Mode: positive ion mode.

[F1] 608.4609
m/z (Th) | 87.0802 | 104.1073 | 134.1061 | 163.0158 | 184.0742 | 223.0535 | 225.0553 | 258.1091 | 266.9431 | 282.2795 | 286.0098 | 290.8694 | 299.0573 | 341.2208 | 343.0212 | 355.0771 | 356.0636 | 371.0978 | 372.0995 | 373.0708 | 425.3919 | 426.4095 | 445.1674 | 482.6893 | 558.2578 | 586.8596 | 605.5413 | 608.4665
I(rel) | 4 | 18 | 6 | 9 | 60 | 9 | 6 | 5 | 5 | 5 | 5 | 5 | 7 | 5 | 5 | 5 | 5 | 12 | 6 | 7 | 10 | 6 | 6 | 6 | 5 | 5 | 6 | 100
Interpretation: Lipid: LPC 24:0 (C32H66NO7P, [M+H]+). RT 555 s.
Fragment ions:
87.0802 = C5H11O+
104.1073 = C5H14NO+
282.2795 = C18H36NO+
426.4095 = C30H52N+
608.4665 = precursor

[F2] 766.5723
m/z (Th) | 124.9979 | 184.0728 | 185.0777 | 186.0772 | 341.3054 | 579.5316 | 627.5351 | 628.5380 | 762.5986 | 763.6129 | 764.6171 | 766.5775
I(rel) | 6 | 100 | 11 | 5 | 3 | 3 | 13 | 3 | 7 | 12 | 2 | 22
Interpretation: Level 3: PC O-36:5 | C44H80NO7P | [M+H]+. RT 543 s.
Fragment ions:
124.9979 = C2H6O4P+
184.0728 = C5H15NO4P+
627.5351 = C41H71O4+
766.5775 = precursor

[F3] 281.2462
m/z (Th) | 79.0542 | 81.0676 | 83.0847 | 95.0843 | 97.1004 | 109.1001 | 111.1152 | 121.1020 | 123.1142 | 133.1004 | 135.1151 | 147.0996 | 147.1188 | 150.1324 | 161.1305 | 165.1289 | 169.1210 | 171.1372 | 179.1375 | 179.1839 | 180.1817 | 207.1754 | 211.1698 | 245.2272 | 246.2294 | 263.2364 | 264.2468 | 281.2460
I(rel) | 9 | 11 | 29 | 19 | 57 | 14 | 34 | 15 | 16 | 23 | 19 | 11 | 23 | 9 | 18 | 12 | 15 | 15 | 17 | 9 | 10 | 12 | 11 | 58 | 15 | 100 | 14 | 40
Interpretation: Composition C18H33O2+; not identified further. Likely class: Fatty Acyls. (p = 1.00). RT 426 s.
Fragment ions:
79.0542 = C6H7+
83.0847 = C6H11+
95.0843 = C7H11+
97.1004 = C7H13+
109.1001 = C8H13+
111.1152 = C8H15+
121.1020 = C9H13+
133.1004 = C10H13+
135.1151 = C10H15+
169.1210 = C10H17O2+
171.1372 = C10H19O2+
207.1754 = C14H23O+ (loss of C4H10O)
211.1698 = C13H23O2+ (loss of C5H10)
245.2272 = C18H29+ (loss of 2 H2O)
263.2364 = C18H31O+ (loss of H2O)
281.2460 = precursor

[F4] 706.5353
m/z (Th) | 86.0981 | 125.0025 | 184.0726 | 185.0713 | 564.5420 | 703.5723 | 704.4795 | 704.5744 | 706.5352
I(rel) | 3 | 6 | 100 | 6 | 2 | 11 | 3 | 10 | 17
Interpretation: [M+H]+ of PC 30:0, C38H76NO8P (rule-based lipid annotation). RT 490 s.
Fragment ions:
184.0726 = C5H15NO4P+
706.5352 = precursor

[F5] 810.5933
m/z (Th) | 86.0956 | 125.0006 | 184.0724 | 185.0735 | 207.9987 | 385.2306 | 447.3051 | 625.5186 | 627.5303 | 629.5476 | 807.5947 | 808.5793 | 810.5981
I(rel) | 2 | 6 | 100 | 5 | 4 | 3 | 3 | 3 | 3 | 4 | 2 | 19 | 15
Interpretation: Ion C46H85NO8P+, likely [M+H]+ of C46H84NO8P; structure open. Likely class: Glycerophospholipids. (p = 0.95). RT 515 s.
Fragment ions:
125.0006 = C2H6O4P+
184.0724 = C5H15NO4P+
207.9987 = C5H7NO6P+
629.5476 = C41H73O4+
810.5981 = precursor

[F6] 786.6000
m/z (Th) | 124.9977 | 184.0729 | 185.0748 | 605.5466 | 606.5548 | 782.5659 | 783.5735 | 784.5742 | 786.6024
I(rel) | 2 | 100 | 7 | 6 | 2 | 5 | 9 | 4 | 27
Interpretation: [M+H]+ of PC 36:2, C44H84NO8P (rule-based lipid annotation). RT 494 s.
Fragment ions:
184.0729 = C5H15NO4P+
605.5466 = C39H73O4+
786.6024 = precursor

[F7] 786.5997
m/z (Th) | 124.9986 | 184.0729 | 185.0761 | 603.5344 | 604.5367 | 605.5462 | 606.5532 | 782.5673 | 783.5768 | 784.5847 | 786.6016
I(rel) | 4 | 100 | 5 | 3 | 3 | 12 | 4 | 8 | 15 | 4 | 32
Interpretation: phosphatidylcholine; PC 36:2; C44H84NO8P; [M+H]+. RT 452 s.
Fragment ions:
184.0729 = C5H15NO4P+
605.5462 = C39H73O4+
786.6016 = precursor

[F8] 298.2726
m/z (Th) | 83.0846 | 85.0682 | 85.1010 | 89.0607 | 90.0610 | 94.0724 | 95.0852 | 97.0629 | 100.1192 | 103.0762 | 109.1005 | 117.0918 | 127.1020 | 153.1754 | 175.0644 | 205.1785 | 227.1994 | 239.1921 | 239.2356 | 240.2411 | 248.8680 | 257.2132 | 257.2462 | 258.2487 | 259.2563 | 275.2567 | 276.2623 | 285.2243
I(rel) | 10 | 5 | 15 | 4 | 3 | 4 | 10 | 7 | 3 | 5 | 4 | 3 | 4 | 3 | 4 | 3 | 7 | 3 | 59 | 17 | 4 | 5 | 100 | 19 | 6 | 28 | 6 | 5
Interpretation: Composition C18H36NO2+; not identified further. (p = 0.95). RT 467 s.
Fragment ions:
83.0846 = C6H11+
85.1010 = C6H13+
95.0852 = C7H11+
103.0762 = C5H11O2+
227.1994 = C14H27O2+ (loss of C4H9N)
239.2356 = C16H31O+ (loss of C2H5NO)
257.2462 = C16H33O2+ (loss of C2H3N)

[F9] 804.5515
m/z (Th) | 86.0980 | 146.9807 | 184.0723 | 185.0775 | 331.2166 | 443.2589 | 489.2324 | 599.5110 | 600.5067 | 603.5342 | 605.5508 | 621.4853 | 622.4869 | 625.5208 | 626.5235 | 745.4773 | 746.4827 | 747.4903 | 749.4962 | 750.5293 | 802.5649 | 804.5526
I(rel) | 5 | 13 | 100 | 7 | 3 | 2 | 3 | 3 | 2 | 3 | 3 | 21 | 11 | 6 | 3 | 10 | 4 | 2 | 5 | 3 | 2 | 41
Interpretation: Composition C44H80NNaO8P+; not identified further. Likely class: Glycerophospholipids. (p = 0.98). RT 467 s.
Fragment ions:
146.9807 = C2H5NaO4P+
622.4869 = C35H70NNaO4P+
625.5208 = C41H69O4+
745.4773 = C41H71NaO8P+ (loss of C3H9N)
804.5526 = precursor

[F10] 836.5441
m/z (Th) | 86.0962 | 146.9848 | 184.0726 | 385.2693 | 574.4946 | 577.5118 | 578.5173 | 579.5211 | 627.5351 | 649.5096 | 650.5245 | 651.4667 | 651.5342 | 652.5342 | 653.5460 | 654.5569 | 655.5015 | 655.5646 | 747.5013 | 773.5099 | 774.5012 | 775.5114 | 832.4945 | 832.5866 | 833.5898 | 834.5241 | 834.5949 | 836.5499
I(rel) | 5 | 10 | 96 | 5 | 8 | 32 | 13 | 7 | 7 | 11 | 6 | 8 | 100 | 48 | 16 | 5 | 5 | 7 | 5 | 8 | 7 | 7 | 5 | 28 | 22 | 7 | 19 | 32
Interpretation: Ion C46H79NO10P+, likely [M+H]+ of C46H78NO10P; structure open. (p = 0.94). RT 483 s.
Fragment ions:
86.0962 = C5H12N+
146.9848 = C4H4O4P+
184.0726 = C5H15NO4P+
627.5351 = C41H71O4+
650.5245 = C39H73NO4P+
653.5460 = C43H73O4+
655.5646 = C43H75O4+
774.5012 = C44H73NO8P+ (loss of C2H6O2)
836.5499 = precursor

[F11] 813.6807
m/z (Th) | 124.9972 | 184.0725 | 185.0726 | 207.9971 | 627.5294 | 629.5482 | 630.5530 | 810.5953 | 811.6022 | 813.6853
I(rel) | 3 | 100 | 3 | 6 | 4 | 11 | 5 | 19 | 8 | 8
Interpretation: SM 42:2;O2, C47H93N2O6P, [M+H]+; sphingomyelin by its class-specific fragments. Only the total of carbons and double bonds is known. RT 527 s.
Fragment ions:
184.0725 = C5H15NO4P+
813.6853 = precursor

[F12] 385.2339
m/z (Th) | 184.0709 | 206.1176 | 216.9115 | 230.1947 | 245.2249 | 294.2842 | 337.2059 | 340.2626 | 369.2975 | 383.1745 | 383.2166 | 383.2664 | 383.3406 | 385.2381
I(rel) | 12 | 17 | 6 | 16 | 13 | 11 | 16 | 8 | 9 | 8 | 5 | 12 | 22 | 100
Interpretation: Unknown. RT 510 s.

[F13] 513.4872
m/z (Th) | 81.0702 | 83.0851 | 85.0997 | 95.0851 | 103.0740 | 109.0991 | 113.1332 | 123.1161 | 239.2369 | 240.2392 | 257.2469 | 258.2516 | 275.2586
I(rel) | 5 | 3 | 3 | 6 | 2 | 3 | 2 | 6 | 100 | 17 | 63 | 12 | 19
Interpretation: Composition C32H65O4+; not identified further. Likely class: Fatty Acyls. (p = 1.00). RT 463 s.
Fragment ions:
81.0702 = C6H9+
95.0851 = C7H11+
123.1161 = C9H15+
239.2369 = C16H31O+
257.2469 = C16H33O2+
275.2586 = C16H35O3+

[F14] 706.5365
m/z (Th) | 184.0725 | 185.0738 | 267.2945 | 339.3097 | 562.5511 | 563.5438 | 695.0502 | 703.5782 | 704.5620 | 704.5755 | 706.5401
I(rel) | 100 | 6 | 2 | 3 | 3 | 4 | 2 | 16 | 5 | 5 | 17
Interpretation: PC 30:0, C38H76NO8P, [M+H]+; phosphatidylcholine by its class-specific fragments. RT 533 s.
Fragment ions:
184.0725 = C5H15NO4P+
706.5401 = precursor

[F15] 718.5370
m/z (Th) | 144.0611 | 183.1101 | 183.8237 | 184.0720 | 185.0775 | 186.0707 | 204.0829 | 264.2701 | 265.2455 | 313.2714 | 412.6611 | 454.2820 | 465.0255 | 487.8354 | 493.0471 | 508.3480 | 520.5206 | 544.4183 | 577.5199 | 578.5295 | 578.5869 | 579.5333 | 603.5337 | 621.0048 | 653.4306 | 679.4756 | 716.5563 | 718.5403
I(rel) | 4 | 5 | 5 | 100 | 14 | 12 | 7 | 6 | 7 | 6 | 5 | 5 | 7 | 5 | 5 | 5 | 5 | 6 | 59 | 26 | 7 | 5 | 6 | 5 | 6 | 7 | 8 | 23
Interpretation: Composition C39H77NO8P+; not identified further. Likely class: Glycerophospholipids. (p = 1.00). RT 516 s.
Fragment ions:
184.0720 = C5H15NO4P+
264.2701 = C18H34N+
313.2714 = C19H37O3+
577.5199 = C37H69O4+
578.5295 = C33H73NO4P+
578.5869 = C38H76NO2+
718.5403 = precursor

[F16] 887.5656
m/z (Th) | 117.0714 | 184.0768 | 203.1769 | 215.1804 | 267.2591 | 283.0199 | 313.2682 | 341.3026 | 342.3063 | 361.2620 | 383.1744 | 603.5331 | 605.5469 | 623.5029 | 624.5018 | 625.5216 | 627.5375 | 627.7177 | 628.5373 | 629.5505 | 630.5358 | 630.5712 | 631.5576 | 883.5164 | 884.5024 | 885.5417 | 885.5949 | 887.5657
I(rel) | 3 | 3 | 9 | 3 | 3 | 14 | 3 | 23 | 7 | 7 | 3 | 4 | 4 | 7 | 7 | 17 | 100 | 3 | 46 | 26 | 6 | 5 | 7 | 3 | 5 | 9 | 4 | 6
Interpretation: Ion C47H84O13P+, likely [M+H]+ of C47H83O13P; structure open. Likely class: Glycerophospholipids. (p = 0.93). RT 476 s.
Fragment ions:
203.1769 = C15H23+
283.0199 = C8H12O9P+
341.3026 = C21H41O3+
603.5331 = C39H71O4+
625.5216 = C41H69O4+
627.5375 = C41H71O4+
629.5505 = C41H73O4+
887.5657 = precursor

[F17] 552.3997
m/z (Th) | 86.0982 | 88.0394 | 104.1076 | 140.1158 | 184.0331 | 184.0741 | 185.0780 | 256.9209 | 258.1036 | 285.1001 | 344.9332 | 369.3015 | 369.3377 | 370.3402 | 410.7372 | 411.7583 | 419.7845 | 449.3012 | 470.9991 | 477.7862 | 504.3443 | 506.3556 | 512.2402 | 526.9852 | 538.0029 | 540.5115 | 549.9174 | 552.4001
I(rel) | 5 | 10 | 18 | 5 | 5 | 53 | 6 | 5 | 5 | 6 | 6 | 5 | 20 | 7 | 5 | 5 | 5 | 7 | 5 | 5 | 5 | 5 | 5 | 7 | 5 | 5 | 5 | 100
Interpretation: [M+H]+ of LPC 20:0, C28H58NO7P (rule-based lipid annotation). RT 398 s.
Fragment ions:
88.0394 = C3H6NO2+
104.1076 = C5H14NO+
449.3012 = C23H46O6P+
504.3443 = C26H51NO6P+ (loss of C2H8O)
506.3556 = C26H53NO6P+ (loss of C2H6O)
552.4001 = precursor

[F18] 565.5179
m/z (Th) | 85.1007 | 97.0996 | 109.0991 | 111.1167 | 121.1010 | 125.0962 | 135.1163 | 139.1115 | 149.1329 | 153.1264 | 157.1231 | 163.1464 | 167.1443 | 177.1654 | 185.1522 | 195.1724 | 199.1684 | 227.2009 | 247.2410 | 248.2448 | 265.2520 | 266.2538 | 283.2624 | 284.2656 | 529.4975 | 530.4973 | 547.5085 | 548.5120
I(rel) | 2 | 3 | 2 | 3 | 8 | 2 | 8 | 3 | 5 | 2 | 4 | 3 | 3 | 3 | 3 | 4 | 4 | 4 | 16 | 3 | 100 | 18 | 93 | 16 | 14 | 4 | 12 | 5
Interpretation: Composition C36H69O4+; not identified further. Likely class: Fatty Acyls. (p = 1.00). RT 481 s.
Fragment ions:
121.1010 = C9H13+
135.1163 = C10H15+
149.1329 = C11H17+
157.1231 = C9H17O2+
227.2009 = C14H27O2+
247.2410 = C18H31+
265.2520 = C18H33O+
283.2624 = C18H35O2+
529.4975 = C36H65O2+ (loss of 2 H2O)
547.5085 = C36H67O3+ (loss of H2O)

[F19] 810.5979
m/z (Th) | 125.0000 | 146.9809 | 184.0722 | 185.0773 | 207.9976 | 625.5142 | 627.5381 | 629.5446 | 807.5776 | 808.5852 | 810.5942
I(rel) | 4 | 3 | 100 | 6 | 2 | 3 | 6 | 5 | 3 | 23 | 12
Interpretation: Ion C46H85NO8P+, likely [M+H]+ of C46H84NO8P; structure open. Likely class: Glycerophospholipids. (p = 0.92). RT 565 s.
Fragment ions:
184.0722 = C5H15NO4P+
627.5381 = C41H71O4+
810.5942 = precursor

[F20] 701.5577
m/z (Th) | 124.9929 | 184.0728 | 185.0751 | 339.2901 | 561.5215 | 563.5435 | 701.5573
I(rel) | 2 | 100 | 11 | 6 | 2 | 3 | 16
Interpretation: sphingomyelin; SM 34:2;O2; C39H77N2O6P; [M+H]+. RT 572 s.
Fragment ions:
184.0728 = C5H15NO4P+
701.5573 = precursor

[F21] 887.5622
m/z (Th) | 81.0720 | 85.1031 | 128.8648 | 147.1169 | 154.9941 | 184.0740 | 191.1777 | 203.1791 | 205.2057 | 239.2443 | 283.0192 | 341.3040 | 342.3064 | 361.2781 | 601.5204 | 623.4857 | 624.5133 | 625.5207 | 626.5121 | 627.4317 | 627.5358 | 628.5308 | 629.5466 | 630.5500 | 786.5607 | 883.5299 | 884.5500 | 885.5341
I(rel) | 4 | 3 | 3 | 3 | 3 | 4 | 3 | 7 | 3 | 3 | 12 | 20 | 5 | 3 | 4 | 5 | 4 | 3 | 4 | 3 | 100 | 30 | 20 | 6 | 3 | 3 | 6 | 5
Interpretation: Ion C47H84O13P+, likely [M+H]+ of C47H83O13P; structure open. (p = 0.94). RT 446 s.
Fragment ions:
203.1791 = C15H23+
283.0192 = C8H12O9P+
341.3040 = C21H41O3+
623.4857 = C37H67O7+
627.5358 = C41H71O4+
629.5466 = C41H73O4+

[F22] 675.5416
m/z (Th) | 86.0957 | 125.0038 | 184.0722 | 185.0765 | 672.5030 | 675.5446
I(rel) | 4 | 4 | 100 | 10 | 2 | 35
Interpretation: Fragments are those of a sphingomyelin. Mass fits SM 32:1;O2, C37H75N2O6P, as [M+H]+. RT 545 s.
Fragment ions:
184.0722 = C5H15NO4P+
675.5446 = precursor

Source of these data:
Species: Mus musculus
Mass spectrometer: maXis
Study: CalTech murine model autism study
Keywords: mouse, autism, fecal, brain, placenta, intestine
